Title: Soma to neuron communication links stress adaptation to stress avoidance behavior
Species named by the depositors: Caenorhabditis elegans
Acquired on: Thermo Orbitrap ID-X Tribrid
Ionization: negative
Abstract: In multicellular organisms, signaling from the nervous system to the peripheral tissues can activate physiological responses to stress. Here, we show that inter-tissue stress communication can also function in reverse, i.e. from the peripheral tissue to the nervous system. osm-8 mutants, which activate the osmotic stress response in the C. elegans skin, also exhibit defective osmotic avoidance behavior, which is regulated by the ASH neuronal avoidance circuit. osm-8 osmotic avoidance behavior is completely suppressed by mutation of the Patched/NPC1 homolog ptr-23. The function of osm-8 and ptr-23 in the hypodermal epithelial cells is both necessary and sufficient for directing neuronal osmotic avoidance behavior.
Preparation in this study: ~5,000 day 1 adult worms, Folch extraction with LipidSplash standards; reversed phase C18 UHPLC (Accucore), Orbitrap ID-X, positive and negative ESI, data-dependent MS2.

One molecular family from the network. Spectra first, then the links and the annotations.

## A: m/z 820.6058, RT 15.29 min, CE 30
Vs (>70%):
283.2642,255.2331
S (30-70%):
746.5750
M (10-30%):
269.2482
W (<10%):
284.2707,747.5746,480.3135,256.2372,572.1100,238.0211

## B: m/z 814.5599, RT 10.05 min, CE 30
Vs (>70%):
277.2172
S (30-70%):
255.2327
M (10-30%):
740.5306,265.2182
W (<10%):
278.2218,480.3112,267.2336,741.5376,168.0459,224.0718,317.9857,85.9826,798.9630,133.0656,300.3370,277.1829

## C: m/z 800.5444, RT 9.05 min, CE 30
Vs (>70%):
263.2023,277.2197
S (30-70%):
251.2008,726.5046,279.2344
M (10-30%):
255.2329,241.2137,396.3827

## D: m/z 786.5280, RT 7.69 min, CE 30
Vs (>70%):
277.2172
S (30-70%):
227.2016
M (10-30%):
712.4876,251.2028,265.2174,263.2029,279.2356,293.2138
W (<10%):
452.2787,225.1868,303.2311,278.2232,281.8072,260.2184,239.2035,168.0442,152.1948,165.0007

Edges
A vs B: delta m/z 6.0459, +H6
B vs D: delta m/z 28.0319, +C2H4
C vs D: delta m/z 14.0164, +CH2

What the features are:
B: Peaks explained: 277.2172 C18H29O2-, 267.2336 C17H31O2-, 265.2182 C17H29O2-, 255.2327 C16H31O2-. Likely formula C42H78NO8P ([M+CH3COO]-, ion C44H81NO10P-).
A: Peaks explained: 283.2642 C18H35O2-, 255.2331 C16H31O2-. Likely formula C42H84NO8P ([M+CH3COO]-, ion C44H87NO10P-). Class: Glycerophospholipids.
D: Peaks explained: 277.2172 C18H29O2-, 227.2016 C14H27O2-. Likely formula C40H74NO8P ([M+CH3COO]-, ion C42H77NO10P-).
C: Peaks explained: 263.2023 C17H27O2-, 255.2329 C16H31O2-, 251.2008 C16H27O2-. Level 3: PC 16:0_17:3 | C41H76NO8P | [M+CH3COO]-.
